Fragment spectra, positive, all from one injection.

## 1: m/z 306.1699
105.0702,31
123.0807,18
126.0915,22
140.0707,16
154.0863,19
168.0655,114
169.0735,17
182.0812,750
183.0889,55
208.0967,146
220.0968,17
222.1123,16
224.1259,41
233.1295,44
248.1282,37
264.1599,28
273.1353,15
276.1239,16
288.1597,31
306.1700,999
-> Ion formula probably C17H24NO4+. Estimated probability 0.81. RT = 361 s.
Assigned peaks: m/z 105.0702 C8H9+ | m/z 168.0655 C8H10NO3+ | m/z 182.0812 C9H12NO3+ | m/z 208.0967 C11H14NO3+ loss of C6H10O | m/z 248.1282 C14H18NO3+ loss of C3H6O | m/z 288.1597 C17H22NO3+ loss of H2O | m/z 306.1700 C17H24NO4+ precursor

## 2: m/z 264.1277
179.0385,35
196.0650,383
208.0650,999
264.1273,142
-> Ion C12H18N5S+, likely [M+H]+ of C12H17N5S; structure open. Class: Imidazopyrimidines. Estimated probability 0.99. RT = 361 s.
Possible structures for C12H17N5S [M+H]+ (probability): CSc1nc(NCC=C(C)C)c2ncn(C)c2n1 (50%) | CSc1nc(NCC=C(C)C)c2c(ncn2C)n1 (9%) | CSc1nc(NCC=C(C)C)c2n[nH]c(C)c2n1 (3%) | something else (38%)
Assigned peaks: m/z 196.0650 C7H10N5S+ loss of C5H8 | m/z 208.0650 C8H10N5S+ loss of C4H8 | m/z 264.1273 C12H18N5S+ precursor

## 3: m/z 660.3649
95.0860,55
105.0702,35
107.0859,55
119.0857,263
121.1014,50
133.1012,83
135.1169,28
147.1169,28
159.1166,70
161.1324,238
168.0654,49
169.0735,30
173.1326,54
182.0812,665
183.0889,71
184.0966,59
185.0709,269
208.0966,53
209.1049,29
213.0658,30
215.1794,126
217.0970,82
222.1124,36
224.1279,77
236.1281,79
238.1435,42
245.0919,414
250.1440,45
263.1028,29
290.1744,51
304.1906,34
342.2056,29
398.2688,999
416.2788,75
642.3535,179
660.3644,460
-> Ion C38H50N3O7+, likely [M+H]+ of C38H49N3O7; structure open. Class: Prenol lipids. Estimated probability 0.94. RT = 361 s.
Assigned peaks: m/z 95.0860 C7H11+ | m/z 107.0859 C8H11+ | m/z 119.0857 C9H11+ | m/z 121.1014 C9H13+ | m/z 133.1012 C10H13+ | m/z 159.1166 C12H15+ | m/z 161.1324 C12H17+ | m/z 168.0654 C8H10NO3+ | m/z 173.1326 C13H17+ | m/z 182.0812 C9H12NO3+ | m/z 184.0966 C9H14NO3+ | m/z 185.0709 C11H9N2O+ | m/z 208.0966 C11H14NO3+ | m/z 215.1794 C16H23+ | m/z 217.0970 C12H13N2O2+ | m/z 224.1279 C12H18NO3+ | m/z 236.1281 C13H18NO3+ | m/z 238.1435 C13H20NO3+ | m/z 245.0919 C13H13N2O3+ | m/z 250.1440 C14H20NO3+ | m/z 290.1744 C17H24NO3+ | m/z 398.2688 C25H36NO3+ | m/z 642.3535 C38H48N3O6+ loss of H2O | m/z 660.3644 C38H50N3O7+ precursor

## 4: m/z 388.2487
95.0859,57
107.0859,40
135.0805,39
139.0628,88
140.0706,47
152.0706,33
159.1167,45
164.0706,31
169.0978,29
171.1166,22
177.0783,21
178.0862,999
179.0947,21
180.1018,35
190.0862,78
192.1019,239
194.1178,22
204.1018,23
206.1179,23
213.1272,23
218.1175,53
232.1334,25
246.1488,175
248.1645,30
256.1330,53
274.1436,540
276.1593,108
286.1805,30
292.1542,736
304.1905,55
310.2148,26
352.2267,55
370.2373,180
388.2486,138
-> Ion C23H34NO4+, likely [M+H]+ of C23H33NO4; structure open. Estimated probability 0.84. RT = 362 s.
Assigned peaks: m/z 95.0859 C7H11+ | m/z 140.0706 C7H10NO2+ | m/z 159.1167 C12H15+ | m/z 178.0862 C10H12NO2+ | m/z 190.0862 C11H12NO2+ | m/z 192.1019 C11H14NO2+ | m/z 218.1175 C13H16NO2+ | m/z 246.1488 C15H20NO2+ | m/z 256.1330 C16H18NO2+ | m/z 274.1436 C16H20NO3+ | m/z 276.1593 C16H22NO3+ | m/z 292.1542 C16H22NO4+ loss of C7H12 | m/z 304.1905 C18H26NO3+ loss of C5H8O | m/z 352.2267 C23H30NO2+ loss of 2 H2O | m/z 370.2373 C23H32NO3+ loss of H2O | m/z 388.2486 C23H34NO4+ precursor

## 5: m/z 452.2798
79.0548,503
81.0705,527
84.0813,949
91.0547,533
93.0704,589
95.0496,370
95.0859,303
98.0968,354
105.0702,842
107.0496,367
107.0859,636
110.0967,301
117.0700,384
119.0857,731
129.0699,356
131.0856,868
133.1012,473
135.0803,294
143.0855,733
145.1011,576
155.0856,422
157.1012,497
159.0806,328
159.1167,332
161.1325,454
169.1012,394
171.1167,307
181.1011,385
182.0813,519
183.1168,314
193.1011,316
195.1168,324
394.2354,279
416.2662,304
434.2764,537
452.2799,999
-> Ion C28H38NO4+, likely [M+H]+ of C28H37NO4; structure open. Estimated probability 0.91. RT = 363 s.
Assigned peaks: m/z 79.0548 C6H7+ | m/z 81.0705 C6H9+ | m/z 84.0813 C5H10N+ | m/z 91.0547 C7H7+ | m/z 93.0704 C7H9+ | m/z 95.0496 C6H7O+ | m/z 95.0859 C7H11+ | m/z 98.0968 C6H12N+ | m/z 105.0702 C8H9+ | m/z 107.0496 C7H7O+ | m/z 107.0859 C8H11+ | m/z 110.0967 C7H12N+ | m/z 117.0700 C9H9+ | m/z 119.0857 C9H11+ | m/z 129.0699 C10H9+ | m/z 131.0856 C10H11+ | m/z 133.1012 C10H13+ | m/z 135.0803 C9H11O+ | m/z 143.0855 C11H11+ | m/z 145.1011 C11H13+ | m/z 155.0856 C12H11+ | m/z 157.1012 C12H13+ | m/z 159.0806 C11H11O+ | m/z 159.1167 C12H15+ | m/z 161.1325 C12H17+ | m/z 169.1012 C13H13+ | m/z 171.1167 C13H15+ | m/z 181.1011 C14H13+ | m/z 182.0813 C9H12NO3+ | m/z 183.1168 C14H15+ | m/z 193.1011 C15H13+ | m/z 195.1168 C15H15+ | m/z 452.2799 C28H38NO4+ precursor

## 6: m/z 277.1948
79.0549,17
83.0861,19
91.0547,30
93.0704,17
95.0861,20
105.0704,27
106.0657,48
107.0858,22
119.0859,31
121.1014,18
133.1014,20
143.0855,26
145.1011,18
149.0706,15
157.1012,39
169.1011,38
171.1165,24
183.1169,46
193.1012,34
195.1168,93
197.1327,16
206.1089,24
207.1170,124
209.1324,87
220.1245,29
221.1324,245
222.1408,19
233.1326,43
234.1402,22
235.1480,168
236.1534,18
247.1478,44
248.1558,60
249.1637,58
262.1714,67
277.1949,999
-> Composition C21H25+; not identified further. Estimated probability 1.00. RT = 363 s.
Assigned peaks: m/z 79.0549 C6H7+ | m/z 83.0861 C6H11+ | m/z 91.0547 C7H7+ | m/z 93.0704 C7H9+ | m/z 95.0861 C7H11+ | m/z 105.0704 C8H9+ | m/z 107.0858 C8H11+ | m/z 119.0859 C9H11+ | m/z 121.1014 C9H13+ | m/z 133.1014 C10H13+ | m/z 143.0855 C11H11+ | m/z 145.1011 C11H13+ | m/z 157.1012 C12H13+ | m/z 169.1011 C13H13+ | m/z 171.1165 C13H15+ | m/z 183.1169 C14H15+ loss of C7H10 | m/z 193.1012 C15H13+ loss of C6H12 | m/z 195.1168 C15H15+ loss of C6H10 | m/z 197.1327 C15H17+ loss of C6H8 | m/z 207.1170 C16H15+ loss of C5H10 | m/z 209.1324 C16H17+ loss of C5H8 | m/z 220.1245 C17H16+• | m/z 221.1324 C17H17+ loss of C4H8 | m/z 233.1326 C18H17+ loss of C3H8 | m/z 235.1480 C18H19+ loss of C3H6 | m/z 247.1478 C19H19+ loss of C2H6 | m/z 248.1558 C19H20+• | m/z 249.1637 C19H21+ loss of C2H4 | m/z 262.1714 C20H22+• | m/z 277.1949 C21H25+ precursor

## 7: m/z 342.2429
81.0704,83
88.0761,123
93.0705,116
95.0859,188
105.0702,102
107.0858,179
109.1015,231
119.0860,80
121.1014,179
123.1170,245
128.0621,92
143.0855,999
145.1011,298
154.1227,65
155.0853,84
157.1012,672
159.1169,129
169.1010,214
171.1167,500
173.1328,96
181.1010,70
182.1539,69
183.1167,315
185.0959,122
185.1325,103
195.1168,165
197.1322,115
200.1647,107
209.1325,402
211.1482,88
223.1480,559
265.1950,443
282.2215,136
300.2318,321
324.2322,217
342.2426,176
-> Composition C22H32NO2+; not identified further. Estimated probability 0.99. RT = 365 s.
Assigned peaks: m/z 81.0704 C6H9+ | m/z 88.0761 C4H10NO+ | m/z 93.0705 C7H9+ | m/z 95.0859 C7H11+ | m/z 105.0702 C8H9+ | m/z 107.0858 C8H11+ | m/z 109.1015 C8H13+ | m/z 119.0860 C9H11+ | m/z 121.1014 C9H13+ | m/z 123.1170 C9H15+ | m/z 143.0855 C11H11+ | m/z 145.1011 C11H13+ | m/z 154.1227 C9H16NO+ | m/z 155.0853 C12H11+ | m/z 157.1012 C12H13+ | m/z 159.1169 C12H15+ | m/z 169.1010 C13H13+ | m/z 171.1167 C13H15+ | m/z 173.1328 C13H17+ | m/z 181.1010 C14H13+ | m/z 182.1539 C11H20NO+ | m/z 183.1167 C14H15+ | m/z 185.0959 C13H13O+ | m/z 185.1325 C14H17+ | m/z 195.1168 C15H15+ | m/z 197.1322 C15H17+ | m/z 200.1647 C11H22NO2+ | m/z 209.1325 C16H17+ | m/z 211.1482 C16H19+ | m/z 223.1480 C17H19+ | m/z 265.1950 C20H25+ loss of C2H7NO2 | m/z 282.2215 C20H28N+ loss of C2H4O2 | m/z 300.2318 C20H30NO+ loss of C2H2O | m/z 324.2322 C22H30NO+ loss of H2O | m/z 342.2426 C22H32NO2+ precursor

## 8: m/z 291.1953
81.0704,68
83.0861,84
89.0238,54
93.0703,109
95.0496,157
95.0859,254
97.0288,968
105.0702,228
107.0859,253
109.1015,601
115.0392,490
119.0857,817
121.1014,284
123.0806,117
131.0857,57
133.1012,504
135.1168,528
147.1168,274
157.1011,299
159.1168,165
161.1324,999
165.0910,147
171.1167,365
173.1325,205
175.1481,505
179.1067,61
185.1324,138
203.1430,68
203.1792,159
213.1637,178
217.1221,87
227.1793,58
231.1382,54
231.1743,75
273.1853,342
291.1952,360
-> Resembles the [M+H-H2O]+ spectrum of Walleminone (C=C1CC(O)C(O)C(C)C(=O)CC2C1CC2(C)C, m/z 235.1693); the precursor differs by +C3H4O. That gives C18H27O3+. The formula is firmer than the structure. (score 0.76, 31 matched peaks). RT = 365 s.
Assigned peaks: m/z 81.0704 C6H9+ | m/z 83.0861 C6H11+ | m/z 93.0703 C7H9+ | m/z 95.0859 C7H11+ | m/z 105.0702 C8H9+ | m/z 107.0859 C8H11+ | m/z 109.1015 C8H13+ | m/z 119.0857 C9H11+ | m/z 121.1014 C9H13+ | m/z 123.0806 C8H11O+ | m/z 131.0857 C10H11+ | m/z 133.1012 C10H13+ | m/z 135.1168 C10H15+ | m/z 147.1168 C11H15+ | m/z 157.1011 C12H13+ | m/z 159.1168 C12H15+ | m/z 161.1324 C12H17+ | m/z 165.0910 C10H13O2+ | m/z 171.1167 C13H15+ | m/z 173.1325 C13H17+ | m/z 175.1481 C13H19+ | m/z 179.1067 C11H15O2+ | m/z 203.1430 C14H19O+ loss of C4H8O2 | m/z 217.1221 C14H17O2+ loss of C4H10O | m/z 231.1382 C15H19O2+ loss of C3H8O | m/z 231.1743 C16H23O+ loss of C2H4O2 | m/z 273.1853 C18H25O2+ loss of H2O | m/z 291.1952 C18H27O3+ precursor

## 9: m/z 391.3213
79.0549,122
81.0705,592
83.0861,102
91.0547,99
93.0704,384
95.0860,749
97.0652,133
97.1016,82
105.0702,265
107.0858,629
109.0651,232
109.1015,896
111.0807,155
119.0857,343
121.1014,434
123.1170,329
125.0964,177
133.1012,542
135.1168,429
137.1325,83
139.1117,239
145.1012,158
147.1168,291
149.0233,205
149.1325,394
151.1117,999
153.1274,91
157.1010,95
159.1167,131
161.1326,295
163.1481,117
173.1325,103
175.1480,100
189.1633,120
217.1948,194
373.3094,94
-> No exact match. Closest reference: Panaxatriol, CC1(C)CCCC(C)(C2CCC3(C)C2C(O)CC2C4(C)CCC(O)C(C)(C)C4C(O)CC23C)O1 ([M+H-H2O]+ 459.3833), shifted by -68.0626 (-C5H8). That gives C25H43O3+. The scaffold is a hypothesis. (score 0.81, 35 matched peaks). RT = 366 s.
Assigned peaks: m/z 79.0549 C6H7+ | m/z 81.0705 C6H9+ | m/z 83.0861 C6H11+ | m/z 91.0547 C7H7+ | m/z 93.0704 C7H9+ | m/z 95.0860 C7H11+ | m/z 105.0702 C8H9+ | m/z 107.0858 C8H11+ | m/z 109.0651 C7H9O+ | m/z 109.1015 C8H13+ | m/z 119.0857 C9H11+ | m/z 121.1014 C9H13+ | m/z 123.1170 C9H15+ | m/z 133.1012 C10H13+ | m/z 135.1168 C10H15+ | m/z 139.1117 C9H15O+ | m/z 145.1012 C11H13+ | m/z 147.1168 C11H15+ | m/z 149.1325 C11H17+ | m/z 151.1117 C10H15O+ | m/z 153.1274 C10H17O+ | m/z 157.1010 C12H13+ | m/z 159.1167 C12H15+ | m/z 161.1326 C12H17+ | m/z 163.1481 C12H19+ | m/z 173.1325 C13H17+ | m/z 175.1480 C13H19+ | m/z 189.1633 C14H21+ | m/z 217.1948 C16H25+ | m/z 373.3094 C25H41O2+ loss of H2O

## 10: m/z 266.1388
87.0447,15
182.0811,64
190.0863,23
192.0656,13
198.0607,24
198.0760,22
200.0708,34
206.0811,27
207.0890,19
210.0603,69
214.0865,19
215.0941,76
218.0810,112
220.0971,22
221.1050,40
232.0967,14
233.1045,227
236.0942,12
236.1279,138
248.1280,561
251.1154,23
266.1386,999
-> Composition C14H20NO4+; not identified further. Estimated probability 0.99. RT = 366 s.
Assigned peaks: m/z 182.0811 C9H12NO3+ loss of C5H8O | m/z 190.0863 C11H12NO2+ loss of C3H8O2 | m/z 200.0708 C12H10NO2+ loss of C2H10O2 | m/z 206.0811 C11H12NO3+ loss of C3H8O | m/z 215.0941 C13H13NO2+• | m/z 218.0810 C12H12NO3+ loss of C2H8O | m/z 233.1045 C13H15NO3+• | m/z 236.1279 C13H18NO3+ loss of CH2O | m/z 248.1280 C14H18NO3+ loss of H2O | m/z 266.1386 C14H20NO4+ precursor

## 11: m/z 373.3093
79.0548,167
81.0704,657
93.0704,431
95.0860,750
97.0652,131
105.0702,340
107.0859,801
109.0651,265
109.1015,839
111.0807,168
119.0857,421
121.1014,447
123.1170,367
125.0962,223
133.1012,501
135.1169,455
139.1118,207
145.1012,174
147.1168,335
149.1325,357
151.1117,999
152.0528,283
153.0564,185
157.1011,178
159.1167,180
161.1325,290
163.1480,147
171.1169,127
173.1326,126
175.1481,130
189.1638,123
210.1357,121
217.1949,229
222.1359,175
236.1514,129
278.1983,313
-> Composition C25H41O2+; not identified further. Estimated probability 1.00. RT = 367 s.
Assigned peaks: m/z 79.0548 C6H7+ | m/z 81.0704 C6H9+ | m/z 93.0704 C7H9+ | m/z 95.0860 C7H11+ | m/z 97.0652 C6H9O+ | m/z 105.0702 C8H9+ | m/z 107.0859 C8H11+ | m/z 109.0651 C7H9O+ | m/z 109.1015 C8H13+ | m/z 111.0807 C7H11O+ | m/z 119.0857 C9H11+ | m/z 121.1014 C9H13+ | m/z 123.1170 C9H15+ | m/z 125.0962 C8H13O+ | m/z 133.1012 C10H13+ | m/z 135.1169 C10H15+ | m/z 139.1118 C9H15O+ | m/z 145.1012 C11H13+ | m/z 147.1168 C11H15+ | m/z 149.1325 C11H17+ | m/z 151.1117 C10H15O+ | m/z 157.1011 C12H13+ | m/z 159.1167 C12H15+ | m/z 161.1325 C12H17+ | m/z 163.1480 C12H19+ | m/z 171.1169 C13H15+ | m/z 173.1326 C13H17+ | m/z 175.1481 C13H19+ | m/z 189.1638 C14H21+ | m/z 217.1949 C16H25+

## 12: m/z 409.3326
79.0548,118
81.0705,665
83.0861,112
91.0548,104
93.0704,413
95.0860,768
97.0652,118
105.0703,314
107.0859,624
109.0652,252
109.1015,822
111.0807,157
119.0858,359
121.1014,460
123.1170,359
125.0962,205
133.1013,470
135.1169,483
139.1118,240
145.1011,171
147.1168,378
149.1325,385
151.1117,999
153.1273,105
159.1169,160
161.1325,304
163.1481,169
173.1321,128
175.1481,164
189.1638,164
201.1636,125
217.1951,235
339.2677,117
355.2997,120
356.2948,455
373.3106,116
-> Composition C25H45O4+; not identified further. Estimated probability 0.99. RT = 367 s.
Assigned peaks: m/z 79.0548 C6H7+ | m/z 81.0705 C6H9+ | m/z 83.0861 C6H11+ | m/z 91.0548 C7H7+ | m/z 93.0704 C7H9+ | m/z 95.0860 C7H11+ | m/z 97.0652 C6H9O+ | m/z 105.0703 C8H9+ | m/z 107.0859 C8H11+ | m/z 109.0652 C7H9O+ | m/z 109.1015 C8H13+ | m/z 111.0807 C7H11O+ | m/z 119.0858 C9H11+ | m/z 121.1014 C9H13+ | m/z 123.1170 C9H15+ | m/z 125.0962 C8H13O+ | m/z 133.1013 C10H13+ | m/z 135.1169 C10H15+ | m/z 139.1118 C9H15O+ | m/z 145.1011 C11H13+ | m/z 147.1168 C11H15+ | m/z 149.1325 C11H17+ | m/z 151.1117 C10H15O+ | m/z 153.1273 C10H17O+ | m/z 159.1169 C12H15+ | m/z 161.1325 C12H17+ | m/z 163.1481 C12H19+ | m/z 173.1321 C13H17+ | m/z 175.1481 C13H19+ | m/z 189.1638 C14H21+ | m/z 201.1636 C15H21+ | m/z 217.1951 C16H25+ | m/z 339.2677 C24H35O+ loss of CH10O3 | m/z 355.2997 C25H39O+ loss of 3 H2O | m/z 373.3106 C25H41O2+ loss of 2 H2O

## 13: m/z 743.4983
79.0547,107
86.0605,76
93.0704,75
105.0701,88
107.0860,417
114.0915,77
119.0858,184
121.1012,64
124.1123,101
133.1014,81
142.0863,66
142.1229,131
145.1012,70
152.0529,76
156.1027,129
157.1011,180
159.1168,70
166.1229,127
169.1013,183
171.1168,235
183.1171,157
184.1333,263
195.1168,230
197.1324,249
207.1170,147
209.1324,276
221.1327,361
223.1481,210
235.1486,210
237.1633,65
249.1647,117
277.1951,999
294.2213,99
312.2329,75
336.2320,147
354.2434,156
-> Composition C46H67N2O6+; not identified further. Estimated probability 0.95. RT = 368 s.
Possible structures for C23H33NO3 [2M+H]+ (probability): CC(=O)NCC(O)CCCC=C(C)C=C(C)c1ccc(C)cc1C=CCO (19%) | something else (81%)
Assigned peaks: m/z 79.0547 C6H7+ | m/z 86.0605 C4H8NO+ | m/z 93.0704 C7H9+ | m/z 105.0701 C8H9+ | m/z 107.0860 C8H11+ | m/z 114.0915 C6H12NO+ | m/z 119.0858 C9H11+ | m/z 121.1012 C9H13+ | m/z 124.1123 C8H14N+ | m/z 133.1014 C10H13+ | m/z 142.0863 C7H12NO2+ | m/z 142.1229 C8H16NO+ | m/z 145.1012 C11H13+ | m/z 156.1027 C8H14NO2+ | m/z 157.1011 C12H13+ | m/z 159.1168 C12H15+ | m/z 166.1229 C10H16NO+ | m/z 169.1013 C13H13+ | m/z 171.1168 C13H15+ | m/z 183.1171 C14H15+ | m/z 184.1333 C10H18NO2+ | m/z 195.1168 C15H15+ | m/z 197.1324 C15H17+ | m/z 207.1170 C16H15+ | m/z 209.1324 C16H17+ | m/z 221.1327 C17H17+ | m/z 223.1481 C17H19+ | m/z 235.1486 C18H19+ | m/z 237.1633 C18H21+ | m/z 249.1647 C19H21+ | m/z 277.1951 C21H25+ | m/z 294.2213 C21H28N+ | m/z 312.2329 C21H30NO+ | m/z 336.2320 C23H30NO+ | m/z 354.2434 C23H32NO2+

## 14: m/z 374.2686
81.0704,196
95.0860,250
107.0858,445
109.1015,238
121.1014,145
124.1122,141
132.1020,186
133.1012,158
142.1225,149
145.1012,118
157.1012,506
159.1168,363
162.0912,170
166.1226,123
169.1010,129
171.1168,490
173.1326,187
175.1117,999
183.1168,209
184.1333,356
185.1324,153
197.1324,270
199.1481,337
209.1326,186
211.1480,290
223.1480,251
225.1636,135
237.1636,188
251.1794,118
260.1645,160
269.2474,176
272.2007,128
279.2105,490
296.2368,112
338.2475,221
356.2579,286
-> Composition C23H36NO3+; not identified further. Estimated probability 1.00. RT = 369 s.
Assigned peaks: m/z 81.0704 C6H9+ | m/z 95.0860 C7H11+ | m/z 107.0858 C8H11+ | m/z 109.1015 C8H13+ | m/z 121.1014 C9H13+ | m/z 124.1122 C8H14N+ | m/z 132.1020 C6H14NO2+ | m/z 133.1012 C10H13+ | m/z 142.1225 C8H16NO+ | m/z 145.1012 C11H13+ | m/z 157.1012 C12H13+ | m/z 159.1168 C12H15+ | m/z 162.0912 C10H12NO+ | m/z 166.1226 C10H16NO+ | m/z 169.1010 C13H13+ | m/z 171.1168 C13H15+ | m/z 173.1326 C13H17+ | m/z 175.1117 C12H15O+ | m/z 183.1168 C14H15+ | m/z 184.1333 C10H18NO2+ | m/z 185.1324 C14H17+ | m/z 197.1324 C15H17+ | m/z 199.1481 C15H19+ | m/z 211.1480 C16H19+ | m/z 225.1636 C17H21+ | m/z 260.1645 C16H22NO2+ | m/z 269.2474 C17H33O2+ | m/z 272.2007 C18H26NO+ | m/z 279.2105 C21H27+ loss of C2H9NO3 | m/z 296.2368 C21H30N+ loss of C2H6O3 | m/z 338.2475 C23H32NO+ loss of 2 H2O | m/z 356.2579 C23H34NO2+ loss of H2O

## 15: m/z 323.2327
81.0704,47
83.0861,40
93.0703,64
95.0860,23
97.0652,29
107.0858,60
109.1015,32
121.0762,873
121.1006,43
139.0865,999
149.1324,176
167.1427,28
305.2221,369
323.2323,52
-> Ion C18H31N2O3+, likely [M+H]+ of C18H30N2O3; structure open. Estimated probability 0.81. RT = 370 s.
Assigned peaks: m/z 81.0704 C6H9+ | m/z 83.0861 C6H11+ | m/z 93.0703 C7H9+ | m/z 107.0858 C8H11+ | m/z 121.0762 C7H9N2+ | m/z 121.1006 C9H13+ | m/z 139.0865 C7H11N2O+ | m/z 149.1324 C11H17+ | m/z 305.2221 C18H29N2O2+ loss of H2O | m/z 323.2323 C18H31N2O3+ precursor

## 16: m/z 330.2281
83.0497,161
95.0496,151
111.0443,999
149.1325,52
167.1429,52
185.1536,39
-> Ion C17H32NO5+, likely [M+NH4]+ of C17H28O5; structure open. Class: Fatty Acyls. Estimated probability 0.97. RT = 371 s.
Possible structures for C17H28O5 [M+NH4]+ (probability): O=C(CCCCCCCCCCO)OCc1ccc(CO)o1 (in silico) (21%) | something else (79%)
Assigned peaks: m/z 83.0497 C5H7O+ | m/z 95.0496 C6H7O+ | m/z 111.0443 C6H7O2+ | m/z 149.1325 C11H17+ | m/z 167.1429 C11H19O+

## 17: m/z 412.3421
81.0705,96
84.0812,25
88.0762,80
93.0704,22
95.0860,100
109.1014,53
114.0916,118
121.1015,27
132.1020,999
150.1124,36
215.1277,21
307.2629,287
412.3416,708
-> Composition C24H46NO4+; not identified further. Class: Fatty Acyls. Estimated probability 1.00. RT = 371 s.
Assigned peaks: m/z 81.0705 C6H9+ | m/z 88.0762 C4H10NO+ | m/z 95.0860 C7H11+ | m/z 109.1014 C8H13+ | m/z 114.0916 C6H12NO+ | m/z 132.1020 C6H14NO2+ | m/z 307.2629 C20H35O2+ | m/z 412.3416 C24H46NO4+ precursor

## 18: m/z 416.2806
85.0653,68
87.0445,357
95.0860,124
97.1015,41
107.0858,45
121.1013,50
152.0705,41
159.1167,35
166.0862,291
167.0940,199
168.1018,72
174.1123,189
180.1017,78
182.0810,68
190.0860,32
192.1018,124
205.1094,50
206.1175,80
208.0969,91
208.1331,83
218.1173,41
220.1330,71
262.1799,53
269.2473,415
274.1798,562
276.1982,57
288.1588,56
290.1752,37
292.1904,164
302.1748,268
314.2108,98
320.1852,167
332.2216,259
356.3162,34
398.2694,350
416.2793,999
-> Composition C25H38NO4+; not identified further. Estimated probability 0.99. RT = 374 s.
Assigned peaks: m/z 85.0653 C5H9O+ | m/z 87.0445 C4H7O2+ | m/z 95.0860 C7H11+ | m/z 97.1015 C7H13+ | m/z 107.0858 C8H11+ | m/z 121.1013 C9H13+ | m/z 152.0705 C8H10NO2+ | m/z 159.1167 C12H15+ | m/z 166.0862 C9H12NO2+ | m/z 167.0940 C9H13NO2+• | m/z 168.1018 C9H14NO2+ | m/z 174.1123 C8H16NO3+ | m/z 180.1017 C10H14NO2+ | m/z 182.0810 C9H12NO3+ | m/z 190.0860 C11H12NO2+ | m/z 192.1018 C11H14NO2+ | m/z 206.1175 C12H16NO2+ | m/z 208.0969 C11H14NO3+ | m/z 208.1331 C12H18NO2+ | m/z 218.1173 C13H16NO2+ | m/z 220.1330 C13H18NO2+ | m/z 262.1799 C16H24NO2+ | m/z 269.2473 C17H33O2+ | m/z 274.1798 C17H24NO2+ | m/z 288.1588 C17H22NO3+ | m/z 290.1752 C17H24NO3+ | m/z 292.1904 C17H26NO3+ | m/z 302.1748 C18H24NO3+ | m/z 314.2108 C20H28NO2+ | m/z 320.1852 C18H26NO4+ loss of C7H12 | m/z 332.2216 C20H30NO3+ loss of C5H8O | m/z 398.2694 C25H36NO3+ loss of H2O | m/z 416.2793 C25H38NO4+ precursor

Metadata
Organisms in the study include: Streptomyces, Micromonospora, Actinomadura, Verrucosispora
Instrument: Q Exactive
Preparation in this study: Strains grown 7 days in medium A1 at 30 C, broth extracted with EtOAc, dissolved in MeOH at 2 mg/mL; Vanquish UHPLC, Kinetex C18 column, Q Exactive positive mode DDA.
Method: Q Exactive, C18, positive mode
Time: 7 days
Extract: ethyl acetate
Medium: medium A1
Strain: PTE-034
Material: bacterial culture crude extract
Dataset: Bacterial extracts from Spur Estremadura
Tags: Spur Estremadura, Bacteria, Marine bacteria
